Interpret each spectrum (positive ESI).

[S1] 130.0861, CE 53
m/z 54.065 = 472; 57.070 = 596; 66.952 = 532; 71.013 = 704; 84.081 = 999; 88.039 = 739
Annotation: Ion C6H12NO2+, likely [M+H]+ of C6H11NO2; structure open. Likely class: Carboxylic acids and derivatives. (p = 0.94). RT = 143 s.
Peaks:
  88.039 C3H6NO2+ loss of C3H6
  84.081 C5H10N+ loss of CH2O2
  71.013 C3H3O2+ loss of C3H9N
  57.070 C4H9+ loss of C2H3NO2
Chance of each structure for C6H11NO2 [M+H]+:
  Pipecolic acid, O=C(O)C1CCCCN1, p=0.16
  2-iminohexanoic acid, CCCCC(=N)C(=O)O, p=0.04
  something else, p=0.80

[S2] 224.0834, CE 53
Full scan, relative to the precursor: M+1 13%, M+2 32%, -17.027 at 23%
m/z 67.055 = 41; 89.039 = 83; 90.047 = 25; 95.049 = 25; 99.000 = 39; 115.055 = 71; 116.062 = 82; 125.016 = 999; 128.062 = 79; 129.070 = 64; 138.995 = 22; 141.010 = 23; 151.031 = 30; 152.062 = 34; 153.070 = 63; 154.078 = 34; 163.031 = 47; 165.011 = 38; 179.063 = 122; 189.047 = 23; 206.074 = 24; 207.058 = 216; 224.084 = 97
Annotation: Formula C12H14ClNO, ion [M+H]+. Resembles Norketamine (NC1(c2ccccc2Cl)CCCCC1=O) but not peak for peak; possibly an isomer. Compound class: Benzenoids > Benzene and substituted derivatives. RT = 146 s.
Peaks:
  224.084 precursor
  207.058 C12H12ClO+ loss of NH3
  206.074 C12H13ClN+ loss of H2O
  189.047 C12H10Cl+ loss of H2O + NH3
  179.063 C11H12Cl+ loss of CH3NO
  165.011 C9H6ClO+ loss of C3H9N
  163.031 C10H8Cl+ loss of C2H7NO
  151.031 C9H8Cl+ loss of C3H7NO
  141.010 C7H6ClO+ loss of C5H9N
  138.995 C7H4ClO+ loss of C5H11N
  129.070 C10H9+ loss of C2H6ClNO
  125.016 C7H6Cl+ loss of C5H9NO
  115.055 C9H7+
  95.049 C6H7O+
  67.055 C5H7+

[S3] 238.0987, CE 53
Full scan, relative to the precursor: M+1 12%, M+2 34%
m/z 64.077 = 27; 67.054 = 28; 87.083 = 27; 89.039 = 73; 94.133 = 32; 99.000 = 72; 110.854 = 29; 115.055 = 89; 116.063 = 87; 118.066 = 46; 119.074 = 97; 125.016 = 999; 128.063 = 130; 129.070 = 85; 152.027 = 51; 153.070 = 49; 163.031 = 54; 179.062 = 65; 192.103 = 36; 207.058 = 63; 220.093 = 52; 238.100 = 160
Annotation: Composition C13H17ClNO+; not identified further. Likely class: Benzene and substituted derivatives. (p = 1.00). RT = 146 s.
Peaks:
  238.100 precursor
  207.058 C12H12ClO+ loss of CH5N
  179.062 C11H12Cl+ loss of C2H5NO
  163.031 C10H8Cl+ loss of C3H9NO
  152.027 C8H7ClN+ loss of C5H10O
  129.070 C10H9+
  128.063 C10H8+•
  125.016 C7H6Cl+
  118.066 C8H8N+
  115.055 C9H7+
  99.000 C5H4Cl+
  89.039 C7H5+

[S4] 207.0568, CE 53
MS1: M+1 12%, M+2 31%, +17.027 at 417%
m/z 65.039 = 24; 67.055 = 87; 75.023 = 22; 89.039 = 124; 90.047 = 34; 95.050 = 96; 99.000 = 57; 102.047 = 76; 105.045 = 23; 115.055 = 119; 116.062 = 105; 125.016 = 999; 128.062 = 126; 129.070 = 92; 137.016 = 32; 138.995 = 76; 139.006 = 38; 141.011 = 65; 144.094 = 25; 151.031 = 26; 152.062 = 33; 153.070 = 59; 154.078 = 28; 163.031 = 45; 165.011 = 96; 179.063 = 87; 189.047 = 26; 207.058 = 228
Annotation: Composition C12H12ClO+; not identified further. (p = 0.99). RT = 149 s.
Peaks:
  207.058 precursor
  179.063 C11H12Cl+ loss of CO
  165.011 C9H6ClO+ loss of C3H6
  163.031 C10H8Cl+ loss of C2H4O
  153.070 C12H9+ loss of H3ClO
  141.011 C7H6ClO+ loss of C5H6
  138.995 C7H4ClO+ loss of C5H8
  129.070 C10H9+ loss of C2H3ClO
  128.062 C10H8+•
  125.016 C7H6Cl+ loss of C5H6O
  116.062 C9H8+•
  115.055 C9H7+ loss of C3H5ClO
  99.000 C5H4Cl+
  95.050 C6H7O+
  89.039 C7H5+
  67.055 C5H7+

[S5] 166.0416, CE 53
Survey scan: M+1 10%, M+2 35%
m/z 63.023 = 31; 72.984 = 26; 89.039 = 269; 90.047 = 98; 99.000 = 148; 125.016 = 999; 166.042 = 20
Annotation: Composition C9H9ClN+; not identified further. Likely class: Benzene and substituted derivatives. (p = 0.99). RT = 149 s.
Peaks:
  166.042 precursor
  125.016 C7H6Cl+ loss of C2H3N
  99.000 C5H4Cl+ loss of C4H5N
  89.039 C7H5+ loss of C2H4ClN

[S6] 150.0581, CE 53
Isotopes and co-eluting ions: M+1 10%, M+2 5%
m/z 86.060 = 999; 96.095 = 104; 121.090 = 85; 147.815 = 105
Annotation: Composition C5H12NO2S+; not identified further. (p = 0.96). RT = 153 s.
Peaks:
  86.060 C4H8NO+ loss of CH4OS

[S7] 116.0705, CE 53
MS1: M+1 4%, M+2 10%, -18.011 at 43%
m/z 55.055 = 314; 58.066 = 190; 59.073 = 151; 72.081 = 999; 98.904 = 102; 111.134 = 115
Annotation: Composition C5H10NO2+; not identified further. (p = 1.00). RT = 156 s.
Peaks:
  72.081 C4H10N+ loss of CO2
  58.066 C3H8N+ loss of C2H2O2
  55.055 C4H7+ loss of CH3NO2

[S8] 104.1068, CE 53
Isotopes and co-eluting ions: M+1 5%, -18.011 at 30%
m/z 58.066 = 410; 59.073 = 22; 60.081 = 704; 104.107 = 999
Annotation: Best structure, with high confidence: Choline, C[N+](C)(C)CCO (C5H14NO, [M]+). Likely class: Organonitrogen compounds. (p = 0.92). RT = 163 s.
Peaks:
  104.107 precursor
  60.081 C3H10N+ protonated trimethylamine
  58.066 C3H8N+ dimethyliminium
Chance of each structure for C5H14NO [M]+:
  Choline, C[N+](C)(C)CCO, p=0.92
  something else, p=0.08

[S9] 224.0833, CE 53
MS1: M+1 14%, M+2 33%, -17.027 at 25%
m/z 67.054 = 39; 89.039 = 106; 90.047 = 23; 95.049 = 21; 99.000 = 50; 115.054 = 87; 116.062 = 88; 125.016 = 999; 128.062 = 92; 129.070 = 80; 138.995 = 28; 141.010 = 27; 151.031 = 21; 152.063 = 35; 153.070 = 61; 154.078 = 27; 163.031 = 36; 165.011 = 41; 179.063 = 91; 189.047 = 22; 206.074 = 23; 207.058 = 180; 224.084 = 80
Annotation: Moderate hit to Norketamine, NC1(c2ccccc2Cl)CCCCC1=O; C12H14ClNO as [M+H]+. The formula is firmer than the structure. Belongs to Benzene and substituted derivatives. RT = 169 s.
Peaks:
  224.084 precursor
  207.058 C12H12ClO+ loss of NH3
  206.074 C12H13ClN+ loss of H2O
  189.047 C12H10Cl+ loss of H2O + NH3
  179.063 C11H12Cl+ loss of CH3NO
  165.011 C9H6ClO+ loss of C3H9N
  163.031 C10H8Cl+ loss of C2H7NO
  151.031 C9H8Cl+ loss of C3H7NO
  141.010 C7H6ClO+ loss of C5H9N
  138.995 C7H4ClO+ loss of C5H11N
  129.070 C10H9+ loss of C2H6ClNO
  125.016 C7H6Cl+ loss of C5H9NO
  115.054 C9H7+
  95.049 C6H7O+
  67.054 C5H7+

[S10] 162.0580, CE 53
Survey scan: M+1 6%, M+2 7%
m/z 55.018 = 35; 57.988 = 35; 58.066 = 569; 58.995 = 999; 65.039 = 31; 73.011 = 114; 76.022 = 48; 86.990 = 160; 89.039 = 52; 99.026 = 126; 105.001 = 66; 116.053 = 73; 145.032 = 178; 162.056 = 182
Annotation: Ion C6H12NO2S+, likely [M+H]+ of C6H11NO2S; structure open. Likely class: Carboxylic acids and derivatives. (p = 0.99). RT = 170 s.
Peaks:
  145.032 C6H9O2S+ loss of NH3
  116.053 C5H10NS+ loss of CH2O2
  105.001 C3H5O2S+ loss of C3H7N
  99.026 C5H7S+ loss of CH5NO2
  86.990 C3H3OS+ loss of C3H9NO
  76.022 C2H6NS+ loss of C4H6O2
  73.011 C3H5S+ loss of C3H7NO2
  58.995 C2H3S+
  58.066 C3H8N+
Chance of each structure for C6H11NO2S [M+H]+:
  CC1(C)NC(C(=O)O)CS1, p=0.29
  2-ethyl-1,3-thiazolidine-4-carboxylic acid, CCC1NC(C(=O)O)CS1, p=0.24
  6-methylthiomorpholine-3-carboxylic acid, CC1CNC(C(=O)O)CS1, p=0.04
  something else, p=0.43

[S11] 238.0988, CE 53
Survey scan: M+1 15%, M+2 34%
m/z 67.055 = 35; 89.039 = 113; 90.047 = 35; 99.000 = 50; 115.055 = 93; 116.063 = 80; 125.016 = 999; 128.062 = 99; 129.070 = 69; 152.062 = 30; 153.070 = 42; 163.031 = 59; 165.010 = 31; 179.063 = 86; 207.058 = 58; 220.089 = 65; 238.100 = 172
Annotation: [M+H]+ of Ketamine (C13H16ClNO); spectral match. CNC1(c2ccccc2Cl)CCCCC1=O. Compound class: Benzene and substituted derivatives. RT = 170 s.
Peaks:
  238.100 precursor
  165.010 C9H6ClO+ loss of C4H11N
  163.031 C10H8Cl+ loss of C3H9NO
  129.070 C10H9+
  125.016 C7H6Cl+ chlorobenzyl
  115.055 C9H7+
  99.000 C5H4Cl+
  89.039 C7H5+
  67.055 C5H7+

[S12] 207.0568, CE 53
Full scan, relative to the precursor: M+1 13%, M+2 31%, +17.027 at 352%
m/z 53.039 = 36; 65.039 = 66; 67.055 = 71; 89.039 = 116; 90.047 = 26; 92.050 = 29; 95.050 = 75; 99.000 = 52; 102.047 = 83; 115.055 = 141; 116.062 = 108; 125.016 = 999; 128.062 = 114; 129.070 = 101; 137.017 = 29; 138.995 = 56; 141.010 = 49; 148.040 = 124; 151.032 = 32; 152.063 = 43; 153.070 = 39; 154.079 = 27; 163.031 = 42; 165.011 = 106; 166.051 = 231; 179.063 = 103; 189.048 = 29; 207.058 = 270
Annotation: Composition C12H12ClO+; not identified further. (p = 0.99). RT = 173 s.
Peaks:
  207.058 precursor
  179.063 C11H12Cl+ loss of CO
  165.011 C9H6ClO+ loss of C3H6
  163.031 C10H8Cl+ loss of C2H4O
  141.010 C7H6ClO+ loss of C5H6
  138.995 C7H4ClO+ loss of C5H8
  129.070 C10H9+ loss of C2H3ClO
  128.062 C10H8+•
  125.016 C7H6Cl+ loss of C5H6O
  116.062 C9H8+•
  115.055 C9H7+ loss of C3H5ClO
  99.000 C5H4Cl+
  95.050 C6H7O+
  89.039 C7H5+
  67.055 C5H7+
  65.039 C5H5+

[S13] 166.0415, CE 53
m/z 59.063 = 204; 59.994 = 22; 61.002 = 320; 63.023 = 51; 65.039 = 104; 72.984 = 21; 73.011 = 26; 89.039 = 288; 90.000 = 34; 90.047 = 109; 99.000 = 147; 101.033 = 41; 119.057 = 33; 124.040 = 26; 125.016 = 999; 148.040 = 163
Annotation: Composition C9H9ClN+; not identified further. Likely class: Benzene and substituted derivatives. (p = 0.99). RT = 173 s.
Peaks:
  125.016 C7H6Cl+ loss of C2H3N
  99.000 C5H4Cl+ loss of C4H5N
  90.047 C7H6+•
  89.039 C7H5+ loss of C2H4ClN
  65.039 C5H5+
  63.023 C5H3+

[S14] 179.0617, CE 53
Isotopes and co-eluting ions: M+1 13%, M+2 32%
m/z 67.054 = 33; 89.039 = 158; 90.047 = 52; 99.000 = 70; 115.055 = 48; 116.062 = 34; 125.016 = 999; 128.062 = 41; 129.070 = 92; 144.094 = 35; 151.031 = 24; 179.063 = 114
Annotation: Composition C11H12Cl+; not identified further. Likely class: Benzene and substituted derivatives. (p = 0.99). RT = 176 s.
Peaks:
  179.063 precursor
  129.070 C10H9+ loss of CH3Cl
  125.016 C7H6Cl+ loss of C4H6
  115.055 C9H7+ loss of C2H5Cl
  99.000 C5H4Cl+ loss of C6H8
  89.039 C7H5+ loss of C4H7Cl

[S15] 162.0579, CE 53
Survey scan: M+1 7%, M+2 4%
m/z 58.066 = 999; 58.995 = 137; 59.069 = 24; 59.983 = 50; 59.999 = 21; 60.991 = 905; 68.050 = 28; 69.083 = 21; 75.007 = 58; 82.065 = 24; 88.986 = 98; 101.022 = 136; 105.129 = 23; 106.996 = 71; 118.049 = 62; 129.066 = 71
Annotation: Ion C6H12NO2S+, likely [M+H]+ of C6H11NO2S; structure open. Likely class: Carboxylic acids and derivatives. (p = 0.97). RT = 176 s.
Peaks:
  58.995 C2H3S+
  58.066 C3H8N+
Chance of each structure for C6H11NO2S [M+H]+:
  CC1(C)NC(C(=O)O)CS1, p=0.33
  2-ethyl-1,3-thiazolidine-4-carboxylic acid, CCC1NC(C(=O)O)CS1, p=0.13
  something else, p=0.54

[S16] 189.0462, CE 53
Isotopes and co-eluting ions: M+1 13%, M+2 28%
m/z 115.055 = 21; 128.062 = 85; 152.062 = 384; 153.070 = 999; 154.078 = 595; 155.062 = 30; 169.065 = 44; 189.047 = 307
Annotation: Composition C12H10Cl+; not identified further. (p = 0.99). RT = 183 s.
Peaks:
  189.047 precursor
  154.078 C12H10+•
  153.070 C12H9+ loss of HCl
Chance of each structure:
  1-(8-chloronaphthalen-1-yl)ethanol, CC(O)c1cccc2cccc(Cl)c12 as [M+H-H2O]+, p=0.14
  Clc1ccc(-c2ccccc2)cc1 as [M+H]+, p=0.05
  something else, p=0.81

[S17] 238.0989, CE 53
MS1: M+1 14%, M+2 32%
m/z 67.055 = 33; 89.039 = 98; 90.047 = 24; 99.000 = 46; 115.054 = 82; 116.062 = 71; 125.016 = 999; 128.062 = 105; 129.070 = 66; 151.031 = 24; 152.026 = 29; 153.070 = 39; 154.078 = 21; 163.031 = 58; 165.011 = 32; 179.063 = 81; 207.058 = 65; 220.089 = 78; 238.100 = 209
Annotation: Putatively Ketamine (C13H16ClNO, [M+H]+): C1(=O)CCCCC1(NC)c1ccccc1Cl Isomers are not excluded. Class: Benzene and substituted derivatives. RT = 192 s.
Peaks:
  238.100 precursor
  165.011 C9H6ClO+ loss of C4H11N
  163.031 C10H8Cl+ loss of C3H9NO
  152.026 C8H7ClN+ loss of C5H10O
  151.031 C9H8Cl+ loss of C4H9NO
  129.070 C10H9+
  128.062 C10H8+•
  125.016 C7H6Cl+ chlorobenzyl
  115.054 C9H7+
  99.000 C5H4Cl+
  89.039 C7H5+
  67.055 C5H7+

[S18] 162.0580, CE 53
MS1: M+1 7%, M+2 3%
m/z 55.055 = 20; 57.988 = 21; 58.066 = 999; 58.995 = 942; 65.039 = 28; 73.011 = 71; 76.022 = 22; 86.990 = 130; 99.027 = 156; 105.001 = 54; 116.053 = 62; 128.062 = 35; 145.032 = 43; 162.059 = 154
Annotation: Ion C6H12NO2S+, likely [M+H]+ of C6H11NO2S; structure open. Likely class: Carboxylic acids and derivatives. (p = 1.00). RT = 192 s.
Peaks:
  162.059 precursor
  145.032 C6H9O2S+ loss of NH3
  116.053 C5H10NS+ loss of CH2O2
  105.001 C3H5O2S+ loss of C3H7N
  99.027 C5H7S+ loss of CH5NO2
  86.990 C3H3OS+ loss of C3H9NO
  73.011 C3H5S+ loss of C3H7NO2
  58.995 C2H3S+
  58.066 C3H8N+
Chance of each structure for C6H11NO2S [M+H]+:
  CC1(C)NC(C(=O)O)CS1, p=0.29
  2-ethyl-1,3-thiazolidine-4-carboxylic acid, CCC1NC(C(=O)O)CS1, p=0.24
  6-methylthiomorpholine-3-carboxylic acid, CC1CNC(C(=O)O)CS1, p=0.04
  something else, p=0.43

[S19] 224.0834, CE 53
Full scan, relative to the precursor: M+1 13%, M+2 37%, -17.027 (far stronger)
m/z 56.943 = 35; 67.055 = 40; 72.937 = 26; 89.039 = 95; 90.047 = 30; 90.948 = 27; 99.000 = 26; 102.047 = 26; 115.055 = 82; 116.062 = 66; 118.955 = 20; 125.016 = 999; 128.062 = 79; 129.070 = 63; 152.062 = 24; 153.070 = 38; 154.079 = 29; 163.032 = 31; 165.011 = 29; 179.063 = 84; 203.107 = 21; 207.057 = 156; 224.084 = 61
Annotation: C12H14ClNO, [M+H]+: Norketamine or an isomer (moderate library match). NC1(c2ccccc2Cl)CCCCC1=O. Compound class: Benzenoids / Benzene and substituted derivatives. RT = 192 s.
Peaks:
  224.084 precursor
  207.057 C12H12ClO+ loss of NH3
  179.063 C11H12Cl+ loss of CH3NO
  165.011 C9H6ClO+ loss of C3H9N
  163.032 C10H8Cl+ loss of C2H7NO
  129.070 C10H9+ loss of C2H6ClNO
  125.016 C7H6Cl+ loss of C5H9NO
  115.055 C9H7+
  67.055 C5H7+

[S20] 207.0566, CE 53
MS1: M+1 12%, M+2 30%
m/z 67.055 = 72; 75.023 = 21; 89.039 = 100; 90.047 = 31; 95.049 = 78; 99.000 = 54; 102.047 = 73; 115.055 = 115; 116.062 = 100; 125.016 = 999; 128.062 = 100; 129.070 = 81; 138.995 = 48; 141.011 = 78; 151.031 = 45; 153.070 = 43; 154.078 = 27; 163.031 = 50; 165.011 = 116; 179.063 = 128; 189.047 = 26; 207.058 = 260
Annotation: Composition C12H12ClO+; not identified further. (p = 0.99). RT = 195 s.
Peaks:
  207.058 precursor
  179.063 C11H12Cl+ loss of CO
  165.011 C9H6ClO+ loss of C3H6
  163.031 C10H8Cl+ loss of C2H4O
  153.070 C12H9+ loss of H3ClO
  151.031 C9H8Cl+ loss of C3H4O
  141.011 C7H6ClO+ loss of C5H6
  138.995 C7H4ClO+ loss of C5H8
  129.070 C10H9+ loss of C2H3ClO
  128.062 C10H8+•
  125.016 C7H6Cl+ loss of C5H6O
  116.062 C9H8+•
  115.055 C9H7+ loss of C3H5ClO
  99.000 C5H4Cl+
  95.049 C6H7O+
  89.039 C7H5+
  67.055 C5H7+
Chance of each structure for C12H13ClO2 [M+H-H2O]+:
  2-(2-chlorophenyl)-2-hydroxycyclohexan-1-one, O=C1CCCCC1(O)c1ccccc1Cl, p=0.15
  something else, p=0.85

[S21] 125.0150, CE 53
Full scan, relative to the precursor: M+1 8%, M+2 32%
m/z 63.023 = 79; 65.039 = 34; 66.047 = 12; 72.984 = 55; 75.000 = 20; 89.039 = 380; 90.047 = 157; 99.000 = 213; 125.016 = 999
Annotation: Composition C7H6Cl+; not identified further. (p = 0.99). RT = 195 s.
Peaks:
  125.016 precursor
  99.000 C5H4Cl+ loss of C2H2
  90.047 C7H6+•
  89.039 C7H5+ loss of HCl
  75.000 C3H4Cl+ loss of C4H2
  72.984 C3H2Cl+ loss of C4H4
  65.039 C5H5+ loss of C2HCl
  63.023 C5H3+ loss of C2H3Cl

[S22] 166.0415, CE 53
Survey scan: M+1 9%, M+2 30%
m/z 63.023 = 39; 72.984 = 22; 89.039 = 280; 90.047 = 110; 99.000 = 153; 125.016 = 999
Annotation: Composition C9H9ClN+; not identified further. Likely class: Benzene and substituted derivatives. (p = 0.99). RT = 196 s.
Peaks:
  125.016 C7H6Cl+ loss of C2H3N
  99.000 C5H4Cl+ loss of C4H5N
  90.047 C7H6+•
  89.039 C7H5+ loss of C2H4ClN

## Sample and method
Source: Rattus norvegicus
Acquired on: Thermo Q Exactive Orbitrap
Study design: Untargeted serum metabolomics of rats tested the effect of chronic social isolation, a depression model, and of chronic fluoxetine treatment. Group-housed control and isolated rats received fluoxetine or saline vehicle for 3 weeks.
This injection: treatment: vehicle (saline); time: 3 weeks treatment; health: control (group housed); material: serum; chromatography: HILIC; SeQuant ZIC-HILIC (150 x 2.1mm,5um)
Data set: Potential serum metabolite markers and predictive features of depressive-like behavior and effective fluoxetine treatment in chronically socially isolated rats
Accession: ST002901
